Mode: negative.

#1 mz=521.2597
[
59.014; 45 (C2H3O2-),
71.014; 73 (C3H3O2-),
85.030; 27 (C4H5O2-),
89.025; 29 (C3H5O3-),
101.025; 45 (C4H5O3-),
113.025; 30 (C5H5O3-),
155.108; 24 (C9H15O2-),
161.046; 44 (C6H9O5-),
227.165; 29 (C13H23O3-),
389.218; 100 (C19H33O8-)
]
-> Ion C24H41O12-, likely [M-H]- of C24H42O12; structure open. Collision energy 27.5.

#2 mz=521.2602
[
59.014; 47 (C2H3O2-),
71.014; 73 (C3H3O2-),
85.030; 28 (C4H5O2-),
89.025; 31 (C3H5O3-),
101.025; 46 (C4H5O3-),
113.025; 30 (C5H5O3-),
155.108; 25 (C9H15O2-),
161.046; 45 (C6H9O5-),
227.165; 30 (C13H23O3-),
389.218; 100 (C19H33O8-)
]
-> Ion C24H41O12-, likely [M-H]- of C24H42O12; structure open. Collision energy 27.5.

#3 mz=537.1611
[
61.989; 4,
91.019; 12,
108.022; 15 (C6H4O2-•),
123.009; 5,
135.009; 12,
137.025; 6 (C7H5O3-),
152.012; 15 (C7H4O4-•),
243.066; 100 (C14H11O4-),
244.070; 9,
537.156; 9 (C25H29O13- (precursor))
]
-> Ion C25H29O13-, likely [M-H]- of C25H30O13; structure open. Collision energy 27.5.

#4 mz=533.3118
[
407.297; 2,
423.291; 1,
441.300; 2 (C28H41O4-),
453.302; 2 (C29H41O4-),
455.281; 1,
471.311; 11 (C29H43O5-),
472.316; 2,
485.291; 44 (C29H41O6-),
486.294; 6,
533.312; 100 (C30H45O8- (precursor))
]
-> Ion formula C30H45O8-; adduct and structure open. Collision energy 27.5.

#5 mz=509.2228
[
59.014; 26 (C2H3O2-),
71.014; 9 (C3H3O2-),
89.024; 6 (C3H5O3-),
101.024; 7 (C4H5O3-),
121.051; 5 (C4H9O4-),
139.113; 28 (C9H15O-),
181.124; 7 (C11H17O2-),
183.103; 32 (C10H15O3-),
225.113; 8 (C12H17O4-),
509.224; 100 (C22H37O13- (precursor))
]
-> Ion C22H37O13-, likely [M-H]- of C22H38O13; structure open. Collision energy 27.5.

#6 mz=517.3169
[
61.988; 3,
377.286; 5 (C27H37O-),
389.285; 2 (C28H37O-),
407.296; 18 (C28H39O2-),
408.298; 3,
421.275; 6 (C28H37O3-),
425.307; 2 (C28H41O3-),
451.286; 6 (C29H39O4-),
487.308; 2 (C29H43O6-),
517.317; 100 (C30H45O7- (precursor))
]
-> Ion formula C30H45O7-; adduct and structure open. Collision energy 27.5.

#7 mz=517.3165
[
60.993; 1 (CHO3-),
71.050; 1 (C4H7O-),
437.306; 7 (C29H41O3-),
438.308; 1,
441.299; 1,
455.316; 5 (C29H43O4-),
456.319; 1,
499.309; 1 (C30H43O6-),
517.317; 100 (C30H45O7- (precursor))
]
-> Ion formula C30H45O7-; adduct and structure open. Class: Prenol lipids. Collision energy 27.5.

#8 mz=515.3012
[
59.014; 1 (C2H3O2-),
61.988; 2,
71.050; 7 (C4H7O-),
73.030; 1 (C3H5O2-),
119.087; 2 (C9H11-),
375.270; 1 (C27H35O-),
419.259; 2 (C28H35O3-),
435.290; 5 (C29H39O3-),
453.301; 7 (C29H41O4-),
515.301; 100 (C30H43O7- (precursor))
]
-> Ion formula C30H43O7-; adduct and structure open. Collision energy 27.5.

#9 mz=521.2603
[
59.014; 100 (C2H3O2-),
71.014; 29 (C3H3O2-),
73.029; 7 (C3H5O2-),
85.030; 13 (C4H5O2-),
89.025; 9 (C3H5O3-),
101.025; 20 (C4H5O3-),
113.025; 11 (C5H5O3-),
227.129; 24 (C12H19O4-),
359.280; 8 (C20H39O5-),
521.261; 77 (C24H41O12- (precursor))
]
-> Ion formula C24H41O12-; adduct and structure open. Collision energy 27.5.

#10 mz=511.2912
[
83.050; 5 (C5H7O-),
163.113; 5 (C11H15O-),
165.129; 3,
171.103; 23 (C9H15O3-),
209.118; 100 (C12H17O3-),
210.122; 5,
227.129; 9 (C12H19O4-),
247.134; 7 (C15H19O3-),
449.254; 3,
475.271; 3
]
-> Ion C27H43O9-, likely [M-H]- of C27H44O9; structure open. Collision energy 27.5.

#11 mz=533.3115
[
59.014; 1 (C2H3O2-),
60.993; 1 (CHO3-),
61.988; 1,
71.014; 1 (C3H3O2-),
71.050; 7 (C4H7O-),
377.285; 1 (C27H37O-),
423.291; 4 (C28H39O3-),
441.300; 2 (C28H41O4-),
471.312; 1 (C29H43O5-),
533.312; 100 (C30H45O8- (precursor))
]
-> Ion formula C30H45O8-; adduct and structure open. Collision energy 27.5.

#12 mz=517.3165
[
71.050; 2 (C4H7O-),
83.051; 1 (C5H7O-),
377.286; 1 (C27H37O-),
395.295; 1 (C27H39O2-),
437.306; 11 (C29H41O3-),
438.309; 2,
455.316; 8 (C29H43O4-),
456.319; 1,
499.305; 1,
517.317; 100 (C30H45O7- (precursor))
]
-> Ion formula C30H45O7-; adduct and structure open. Collision energy 27.5.

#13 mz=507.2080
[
59.014; 28 (C2H3O2-),
71.014; 18 (C3H3O2-),
125.025; 47 (C6H5O3-),
134.038; 21 (C8H6O2-•),
137.097; 17 (C9H13O-),
169.014; 66 (C7H5O5-),
178.027; 12 (C9H6O4-•),
193.051; 23 (C10H9O4-),
313.057; 22,
507.208; 100 (C22H35O13- (precursor))
]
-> Tentative composition C22H35O13-. Collision energy 27.5.

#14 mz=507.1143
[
59.014; 16 (C2H3O2-),
71.014; 15 (C3H3O2-),
123.009; 10,
125.025; 48 (C6H5O3-),
134.038; 23 (C8H6O2-•),
169.014; 68 (C7H5O5-),
178.027; 13 (C9H6O4-•),
193.051; 22 (C10H9O4-),
313.056; 22 (C13H13O9-),
507.114; 100 (C23H23O13- (precursor))
]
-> Ion formula C23H23O13-; adduct and structure open. Collision energy 27.5.

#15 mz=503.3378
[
59.014; 1 (C2H3O2-),
71.050; 1 (C4H7O-),
391.301; 1 (C28H39O-),
409.311; 1 (C28H41O2-),
421.312; 1 (C29H41O2-),
443.317; 1 (C28H43O4-),
453.301; 5 (C29H41O4-),
485.328; 12 (C30H45O5-),
486.333; 2,
503.338; 100 (C30H47O6- (precursor))
]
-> Ion formula C30H47O6-; adduct and structure open. Class: Prenol lipids. Collision energy 27.5.

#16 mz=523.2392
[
59.014; 43 (C2H3O2-),
71.014; 44 (C3H3O2-),
73.030; 16 (C3H5O2-),
85.030; 21 (C4H5O2-),
101.025; 38 (C4H5O3-),
113.025; 24 (C5H5O3-),
131.035; 16 (C5H7O4-),
161.046; 28 (C6H9O5-),
331.176; 100 (C16H27O7-),
463.219; 48 (C21H35O11-)
]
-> Ion formula C23H39O13-; adduct and structure open. Collision energy 27.5.

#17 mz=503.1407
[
85.066; 20 (C5H9O-),
116.929; 10,
125.025; 73 (C6H5O3-),
151.004; 12,
168.007; 12 (C7H4O5-•),
169.014; 100 (C7H5O5-),
183.030; 12 (C8H7O5-),
331.067; 13 (C13H15O10-),
373.078; 9 (C15H17O11-),
503.141; 62 (C21H27O14- (precursor))
]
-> Ion C21H27O14-, likely [M-H]- of C21H28O14; structure open. Collision energy 27.5.

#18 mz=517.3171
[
59.014; 2 (C2H3O2-),
61.988; 1,
71.014; 1 (C3H3O2-),
421.276; 1 (C28H37O3-),
437.306; 11 (C29H41O3-),
438.310; 2,
455.317; 7 (C29H43O4-),
456.322; 1,
473.329; 2 (C29H45O5-),
517.317; 100 (C30H45O7- (precursor))
]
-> Ion formula C30H45O7-; adduct and structure open. Collision energy 27.5.

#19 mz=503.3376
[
59.014; 1 (C2H3O2-),
421.312; 3 (C29H41O2-),
439.322; 1 (C29H43O3-),
441.337; 16 (C29H45O3-),
442.341; 2,
457.332; 3 (C29H45O4-),
459.348; 4 (C29H47O4-),
485.327; 7 (C30H45O5-),
486.331; 1,
503.338; 100 (C30H47O6- (precursor))
]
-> Ion formula C30H47O6-; adduct and structure open. Collision energy 27.5.

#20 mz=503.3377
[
379.301; 3 (C27H39O-),
409.312; 15 (C28H41O2-),
410.316; 2,
421.312; 5 (C29H41O2-),
441.338; 5 (C29H45O3-),
453.301; 7 (C29H41O4-),
457.333; 5 (C29H45O4-),
473.327; 3 (C29H45O5-),
485.328; 3 (C30H45O5-),
503.338; 100 (C30H47O6- (precursor))
]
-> Ion formula C30H47O6-; adduct and structure open. Collision energy 27.5.

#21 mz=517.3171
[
59.014; 3 (C2H3O2-),
61.988; 3,
85.066; 3 (C5H9O-),
319.192; 2 (C19H27O4-),
437.307; 3 (C29H41O3-),
453.300; 3 (C29H41O4-),
455.317; 13 (C29H43O4-),
469.296; 31 (C29H41O5-),
470.300; 5,
517.317; 100 (C30H45O7- (precursor))
]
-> Ion formula C30H45O7-; adduct and structure open. Collision energy 27.5.

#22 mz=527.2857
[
59.014; 16 (C2H3O2-),
71.014; 13 (C3H3O2-),
75.009; 19 (C2H3O3-),
85.030; 19 (C4H5O2-),
99.009; 11 (C4H3O3-),
113.025; 23 (C5H5O3-),
249.061; 17 (C9H13O8-),
277.217; 65 (C18H29O2-),
278.221; 8,
527.285; 100 (C27H43O10- (precursor))
]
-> Ion formula C27H43O10-; adduct and structure open. Collision energy 27.5.

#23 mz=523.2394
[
59.014; 35 (C2H3O2-),
71.014; 31 (C3H3O2-),
85.030; 10 (C4H5O2-),
89.025; 19 (C3H5O3-),
101.025; 18 (C4H5O3-),
113.025; 11 (C5H5O3-),
151.061; 12 (C5H11O5-),
183.139; 46 (C11H19O2-),
197.155; 19 (C12H21O2-),
523.239; 100 (C23H39O13- (precursor))
]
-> Ion formula C23H39O13-; adduct and structure open. Collision energy 27.5.

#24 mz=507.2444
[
59.014; 99 (C2H3O2-),
61.988; 38,
71.014; 100 (C3H3O2-),
85.030; 29 (C4H5O2-),
88.988; 40 (C2HO4-),
89.025; 83 (C3H5O3-),
101.025; 55 (C4H5O3-),
113.025; 28 (C5H5O3-),
149.046; 45 (C5H9O5-),
447.222; 85
]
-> Ion formula C23H39O12-; adduct and structure open. Class: Prenol lipids. Collision energy 27.5.

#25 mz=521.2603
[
59.014; 100 (C2H3O2-),
71.014; 14 (C3H3O2-),
85.029; 6 (C4H5O2-),
101.025; 12 (C4H5O3-),
209.119; 7 (C12H17O3-),
225.150; 7 (C13H21O3-),
227.129; 27 (C12H19O4-),
251.112; 6,
503.249; 9 (C24H39O11-),
521.261; 100 (C24H41O12- (precursor))
]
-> Ion formula C24H41O12-; adduct and structure open. Collision energy 27.5.

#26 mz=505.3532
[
85.066; 7 (C5H9O-),
137.097; 11 (C9H13O-),
197.118; 3,
305.212; 11 (C19H29O3-),
307.228; 100 (C19H31O3-),
308.231; 8,
505.354; 41 (C30H49O6- (precursor))
]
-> Ion C30H49O6-, likely [M-H]- of C30H50O6; structure open. Collision energy 27.5.

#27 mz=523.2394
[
59.014; 34 (C2H3O2-),
71.014; 13 (C3H3O2-),
101.024; 13 (C4H5O3-),
139.113; 27 (C9H15O-),
181.124; 7 (C11H17O2-),
183.103; 31 (C10H15O3-),
225.113; 8 (C12H17O4-),
331.176; 17 (C16H27O7-),
463.218; 12 (C21H35O11-),
523.240; 100 (C23H39O13- (precursor))
]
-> Ion formula C23H39O13-; adduct and structure open. Collision energy 27.5.

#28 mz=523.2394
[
59.014; 36 (C2H3O2-),
71.014; 9 (C3H3O2-),
89.024; 6 (C3H5O3-),
101.024; 7 (C4H5O3-),
135.067; 5 (C5H11O4-),
139.113; 26 (C9H15O-),
181.124; 7 (C11H17O2-),
183.103; 27 (C10H15O3-),
225.113; 10 (C12H17O4-),
523.239; 100 (C23H39O13- (precursor))
]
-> Ion formula C23H39O13-; adduct and structure open. Collision energy 27.5.

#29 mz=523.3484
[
59.014; 31 (C2H3O2-),
71.014; 32 (C3H3O2-),
73.030; 9 (C3H5O2-),
85.030; 14 (C4H5O2-),
89.025; 11 (C3H5O3-),
101.025; 24 (C4H5O3-),
113.025; 12 (C5H5O3-),
179.072; 8 (C10H11O3-),
361.296; 22 (C20H41O5-),
523.348; 100 (C26H51O10- (precursor))
]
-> Ion formula C26H51O10-; adduct and structure open. Class: Fatty Acyls. Collision energy 27.5.

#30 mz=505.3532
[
59.014; 7 (C2H3O2-),
61.988; 5,
71.050; 9 (C4H7O-),
85.066; 10 (C5H9O-),
259.207; 8 (C18H27O-),
289.181; 5 (C18H25O3-),
305.212; 9 (C19H29O3-),
323.223; 6 (C19H31O4-),
487.346; 7,
505.355; 100 (C30H49O6- (precursor))
]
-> Ion formula C30H49O6-; adduct and structure open. Collision energy 27.5.

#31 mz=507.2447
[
59.014; 24 (C2H3O2-),
71.014; 19 (C3H3O2-),
88.988; 10 (C2HO4-),
89.025; 12 (C3H5O3-),
101.024; 12 (C4H5O3-),
135.067; 9 (C5H11O4-),
165.129; 11 (C11H17O-),
183.139; 59 (C11H19O2-),
297.119; 11 (C11H21O9-),
507.245; 100 (C23H39O12- (precursor))
]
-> Ion formula C23H39O12-; adduct and structure open. Collision energy 27.5.

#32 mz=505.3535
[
59.014; 4 (C2H3O2-),
71.050; 5 (C4H7O-),
85.066; 5 (C5H9O-),
137.097; 3 (C9H13O-),
143.108; 3 (C8H15O2-),
263.202; 12 (C17H27O2-),
307.228; 24 (C19H31O3-),
445.335; 11,
461.364; 12 (C29H49O4-),
505.354; 100 (C30H49O6- (precursor))
]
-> Ion formula C30H49O6-; adduct and structure open. Collision energy 27.5.

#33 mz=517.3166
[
59.014; 1 (C2H3O2-),
61.988; 1,
421.274; 1 (C28H37O3-),
437.306; 12 (C29H41O3-),
438.309; 2,
441.302; 1 (C28H41O4-),
455.317; 8 (C29H43O4-),
456.320; 1,
499.307; 1 (C30H43O6-),
517.316; 100 (C30H45O7- (precursor))
]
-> Ion formula C30H45O7-; adduct and structure open. Class: Prenol lipids. Collision energy 27.5.

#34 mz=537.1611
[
59.014; 52 (C2H3O2-),
71.014; 65 (C3H3O2-),
89.025; 80 (C3H5O3-),
108.022; 65 (C6H4O2-•),
125.025; 63 (C6H5O3-),
135.009; 44,
152.012; 100 (C7H4O4-•),
153.020; 83 (C7H5O4-),
243.066; 42 (C14H11O4-),
429.104; 65 (C18H21O12-)
]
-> Ion C25H29O13-, likely [M-H]- of C25H30O13; structure open. Collision energy 27.5.

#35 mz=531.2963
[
93.035; 4 (C6H5O-),
389.284; 4 (C28H37O-),
427.285; 4 (C27H39O4-),
436.262; 4 (C28H36O4-•),
439.286; 5 (C28H39O4-),
451.285; 26 (C29H39O4-),
468.252; 13 (C28H36O6-•),
469.298; 13,
483.276; 10 (C29H39O6-),
531.296; 100 (C30H43O8- (precursor))
]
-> Ion formula C30H43O8-; adduct and structure open. Collision energy 27.5.

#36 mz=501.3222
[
59.014; 2,
61.988; 2,
73.030; 4 (C3H5O2-),
407.297; 5 (C28H39O2-),
423.291; 3 (C28H39O3-),
439.283; 2,
455.317; 64 (C29H43O4-),
456.320; 10,
457.334; 3 (C29H45O4-),
501.320; 100 (C30H45O6- (precursor))
]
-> Ion formula C30H45O6-; adduct and structure open. Collision energy 27.5.

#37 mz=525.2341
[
59.014; 3 (C2H3O2-),
107.014; 3,
123.009; 13,
125.025; 12 (C6H5O3-),
139.004; 4,
140.012; 3 (C6H4O4-•),
151.004; 10,
168.007; 3 (C7H4O5-•),
169.015; 16 (C7H5O5-),
525.234; 100 (C26H37O11- (precursor))
]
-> Ion formula C26H37O11-; adduct and structure open. Collision energy 27.5.

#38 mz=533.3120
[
59.014; 4 (C2H3O2-),
60.993; 5 (CHO3-),
61.988; 4,
71.014; 3 (C3H3O2-),
71.050; 11 (C4H7O-),
89.025; 2 (C3H5O3-),
101.024; 2 (C4H5O3-),
453.301; 2 (C29H41O4-),
471.315; 2,
533.312; 100 (C30H45O8- (precursor))
]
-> Ion formula C30H45O8-; adduct and structure open. Collision energy 27.5.

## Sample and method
Organism listed for the study: Quercus aliena var. acutiserrata
MS platform: Q Exactive
Title: Reference metabolome of Quercus aliena var. acutiserrata, several tissues, redundant spectra removed
